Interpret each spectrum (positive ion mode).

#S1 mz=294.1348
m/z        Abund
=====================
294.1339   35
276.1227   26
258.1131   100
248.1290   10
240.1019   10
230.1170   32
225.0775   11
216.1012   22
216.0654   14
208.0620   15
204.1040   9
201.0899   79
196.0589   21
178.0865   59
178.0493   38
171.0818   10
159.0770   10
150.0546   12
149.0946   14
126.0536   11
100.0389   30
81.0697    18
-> Ion C15H20NO5+, likely [M+H]+ of C15H19NO5; structure open. (p = 0.78). Retention time: 225 s.
Assigned peaks: 81.0697 = C6H9+; 100.0389 = C4H6NO2+; 126.0536 = C6H8NO2+; 149.0946 = C10H13O+; 150.0546 = C8H8NO2+; 178.0493 = C9H8NO3+; 178.0865 = C10H12NO2+; 196.0589 = C9H10NO4+; 201.0899 = C13H13O2+; 216.0654 = C12H10NO3+; 216.1012 = C13H14NO2+; 230.1170 = C14H16NO2+; 240.1019 = C15H14NO2+; 248.1290 = C14H18NO3+; 258.1131 = C15H16NO3+; 276.1227 = C15H18NO4+; 294.1339 = C15H20NO5+ (precursor)

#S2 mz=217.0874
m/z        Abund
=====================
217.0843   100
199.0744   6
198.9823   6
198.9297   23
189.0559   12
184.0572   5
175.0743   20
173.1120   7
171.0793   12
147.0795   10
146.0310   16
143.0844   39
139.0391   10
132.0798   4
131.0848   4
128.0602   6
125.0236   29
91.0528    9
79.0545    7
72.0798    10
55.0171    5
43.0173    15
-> Ion formula C13H13O3+; adduct and structure open. (p = 0.98). Retention time: 226 s.
Assigned peaks: 43.0173 = C2H3O+; 55.0171 = C3H3O+; 79.0545 = C6H7+; 91.0528 = C7H7+; 125.0236 = C6H5O3+; 131.0848 = C10H11+; 139.0391 = C7H7O3+; 143.0844 = C11H11+; 147.0795 = C10H11O+; 171.0793 = C12H11O+; 175.0743 = C11H11O2+; 199.0744 = C13H11O2+; 217.0843 = C13H13O3+ (precursor)

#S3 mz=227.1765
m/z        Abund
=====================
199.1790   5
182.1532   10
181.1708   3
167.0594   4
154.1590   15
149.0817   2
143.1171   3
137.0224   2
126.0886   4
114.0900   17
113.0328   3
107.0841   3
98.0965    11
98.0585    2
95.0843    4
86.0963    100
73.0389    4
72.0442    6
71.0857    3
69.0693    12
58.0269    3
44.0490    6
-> Ion formula C12H23N2O2+; adduct and structure open. Class: Carboxylic acids and derivatives. (p = 1.00). Retention time: 234 s.
Assigned peaks: 44.0490 = C2H6N+; 69.0693 = C5H9+; 72.0442 = C3H6NO+; 86.0963 = C5H12N+; 95.0843 = C7H11+; 98.0965 = C6H12N+; 114.0900 = C6H12NO+; 154.1590 = C10H20N+; 182.1532 = C11H20NO+; 199.1790 = C11H23N2O+

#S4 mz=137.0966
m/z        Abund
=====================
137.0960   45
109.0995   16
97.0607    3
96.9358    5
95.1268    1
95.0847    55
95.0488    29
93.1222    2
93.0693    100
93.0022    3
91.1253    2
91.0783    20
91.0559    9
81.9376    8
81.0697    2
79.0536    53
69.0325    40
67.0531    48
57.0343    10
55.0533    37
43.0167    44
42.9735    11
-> Ion formula C9H13O+; adduct and structure open. (p = 0.98). Retention time: 238 s.
Assigned peaks: 43.0167 = C2H3O+; 55.0533 = C4H7+; 57.0343 = C3H5O+; 67.0531 = C5H7+; 69.0325 = C4H5O+; 79.0536 = C6H7+; 93.0693 = C7H9+; 95.0488 = C6H7O+; 95.0847 = C7H11+; 109.0995 = C8H13+; 137.0960 = C9H13O+ (precursor)

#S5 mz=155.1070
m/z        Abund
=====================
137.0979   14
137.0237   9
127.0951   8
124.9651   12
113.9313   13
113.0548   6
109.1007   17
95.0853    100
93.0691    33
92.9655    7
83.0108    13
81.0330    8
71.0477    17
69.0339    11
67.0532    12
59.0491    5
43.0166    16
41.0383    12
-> Ion formula C9H15O2+; adduct and structure open. (p = 0.99). Retention time: 239 s.
Assigned peaks: 41.0383 = C3H5+; 43.0166 = C2H3O+; 59.0491 = C3H7O+; 67.0532 = C5H7+; 69.0339 = C4H5O+; 71.0477 = C4H7O+; 81.0330 = C5H5O+; 93.0691 = C7H9+; 95.0853 = C7H11+; 109.1007 = C8H13+

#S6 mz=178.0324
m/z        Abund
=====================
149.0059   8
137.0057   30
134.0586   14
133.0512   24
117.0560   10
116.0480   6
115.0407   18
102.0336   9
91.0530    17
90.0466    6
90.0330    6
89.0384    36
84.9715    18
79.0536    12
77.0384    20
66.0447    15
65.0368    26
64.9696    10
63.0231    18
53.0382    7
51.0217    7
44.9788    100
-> Tentative composition C9H8NOS+. (p = 0.53). Retention time: 240 s.
Assigned peaks: 44.9788 = CHS+; 51.0217 = C4H3+; 53.0382 = C4H5+; 63.0231 = C5H3+; 65.0368 = C5H5+; 77.0384 = C6H5+; 79.0536 = C6H7+; 89.0384 = C7H5+; 90.0330 = C6H4N+; 91.0530 = C7H7+; 102.0336 = C7H4N+; 116.0480 = C8H6N+; 134.0586 = C8H8NO+; 137.0057 = C7H5OS+; 149.0059 = C8H5OS+

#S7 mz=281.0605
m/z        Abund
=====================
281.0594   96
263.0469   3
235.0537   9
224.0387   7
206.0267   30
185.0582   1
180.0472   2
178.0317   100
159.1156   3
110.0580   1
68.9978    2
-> Ion C12H13N2O4S+, likely [M+H]+ of C12H12N2O4S; structure open. Class: Carboxylic acids and derivatives. (p = 0.98). Retention time: 241 s.
Structure candidates for C12H12N2O4S [M+H]+, most likely first: O=C(O)CNC(=O)C1CSC(c2ccccc2O)=N1 (in silico): 15%; something else: 85%
Assigned peaks: 178.0317 = C9H8NOS+; 206.0267 = C10H8NO2S+; 224.0387 = C10H10NO3S+; 235.0537 = C11H11N2O2S+; 281.0594 = C12H13N2O4S+ (precursor)

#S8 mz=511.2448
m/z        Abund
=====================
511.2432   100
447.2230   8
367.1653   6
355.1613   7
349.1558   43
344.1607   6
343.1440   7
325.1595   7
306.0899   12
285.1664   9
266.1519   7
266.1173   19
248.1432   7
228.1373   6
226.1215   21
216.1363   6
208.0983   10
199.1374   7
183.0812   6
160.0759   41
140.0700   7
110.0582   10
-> Unknown. Retention time: 247 s.

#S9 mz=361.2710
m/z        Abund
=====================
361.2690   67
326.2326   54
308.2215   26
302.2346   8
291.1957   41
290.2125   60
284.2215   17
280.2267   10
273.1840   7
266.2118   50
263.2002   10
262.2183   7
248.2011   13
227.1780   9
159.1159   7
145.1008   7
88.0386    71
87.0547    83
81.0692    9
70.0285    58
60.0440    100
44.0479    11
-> Ion C18H37N2O5+, likely [M+H]+ of C18H36N2O5; structure open. (p = 0.96). Retention time: 250 s.
Assigned peaks: 44.0479 = C2H6N+; 60.0440 = C2H6NO+; 70.0285 = C3H4NO+; 81.0692 = C6H9+; 87.0547 = C3H7N2O+; 88.0386 = C3H6NO2+; 145.1008 = C11H13+; 159.1159 = C12H15+; 227.1780 = C17H23+; 248.2011 = C16H26NO+; 263.2002 = C17H27O2+; 266.2118 = C16H28NO2+; 280.2267 = C17H30NO2+; 284.2215 = C16H30NO3+; 290.2125 = C18H28NO2+; 308.2215 = C18H30NO3+; 326.2326 = C18H32NO4+; 361.2690 = C18H37N2O5+ (precursor)

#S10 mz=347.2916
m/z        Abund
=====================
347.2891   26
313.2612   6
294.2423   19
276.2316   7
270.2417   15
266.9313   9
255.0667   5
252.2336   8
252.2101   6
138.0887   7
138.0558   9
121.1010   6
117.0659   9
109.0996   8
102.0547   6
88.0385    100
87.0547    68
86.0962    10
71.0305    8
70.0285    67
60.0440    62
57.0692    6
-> Ion C18H39N2O4+, likely [M+H]+ of C18H38N2O4; structure open. (p = 0.91). Retention time: 254 s.
Assigned peaks: 57.0692 = C4H9+; 60.0440 = C2H6NO+; 70.0285 = C3H4NO+; 86.0962 = C5H12N+; 87.0547 = C3H7N2O+; 88.0385 = C3H6NO2+; 102.0547 = C4H8NO2+; 109.0996 = C8H13+; 117.0659 = C4H9N2O2+; 121.1010 = C9H13+; 138.0558 = C7H8NO2+; 252.2336 = C16H30NO+; 270.2417 = C16H32NO2+; 276.2316 = C18H30NO+; 294.2423 = C18H32NO2+; 347.2891 = C18H39N2O4+ (precursor)

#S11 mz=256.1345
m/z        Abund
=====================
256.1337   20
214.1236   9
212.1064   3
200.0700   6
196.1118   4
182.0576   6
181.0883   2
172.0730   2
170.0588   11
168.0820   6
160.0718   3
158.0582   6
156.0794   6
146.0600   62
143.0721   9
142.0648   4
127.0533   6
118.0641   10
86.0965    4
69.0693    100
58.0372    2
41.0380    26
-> Ion formula C16H18NO2+; adduct and structure open. Class: Indoles and derivatives. (p = 0.99). Retention time: 255 s.
Assigned peaks: 41.0380 = C3H5+; 69.0693 = C5H9+; 118.0641 = C8H8N+; 127.0533 = C10H7+; 146.0600 = C9H8NO+; 156.0794 = C11H10N+; 158.0582 = C10H8NO+; 170.0588 = C11H8NO+; 196.1118 = C14H14N+; 200.0700 = C12H10NO2+; 214.1236 = C14H16NO+; 256.1337 = C16H18NO2+ (precursor)

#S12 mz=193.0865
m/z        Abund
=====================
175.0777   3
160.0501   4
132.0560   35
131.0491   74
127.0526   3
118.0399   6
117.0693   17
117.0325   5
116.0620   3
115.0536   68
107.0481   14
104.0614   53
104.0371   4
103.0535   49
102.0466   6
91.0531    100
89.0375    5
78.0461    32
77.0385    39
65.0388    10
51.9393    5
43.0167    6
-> Ion formula C11H13O3+; adduct and structure open. (p = 1.00). Retention time: 257 s.
Assigned peaks: 43.0167 = C2H3O+; 65.0388 = C5H5+; 77.0385 = C6H5+; 89.0375 = C7H5+; 91.0531 = C7H7+; 103.0535 = C8H7+; 107.0481 = C7H7O+; 115.0536 = C9H7+; 117.0325 = C8H5O+; 117.0693 = C9H9+; 131.0491 = C9H7O+

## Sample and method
Listed for the study as a whole: Aspergillus parvulus, Aspergillus christenseniae, Talaromyces islandicus, Penicillium cf. griseofulvum
MS platform: 6545 Q-TOF LC/MS
Study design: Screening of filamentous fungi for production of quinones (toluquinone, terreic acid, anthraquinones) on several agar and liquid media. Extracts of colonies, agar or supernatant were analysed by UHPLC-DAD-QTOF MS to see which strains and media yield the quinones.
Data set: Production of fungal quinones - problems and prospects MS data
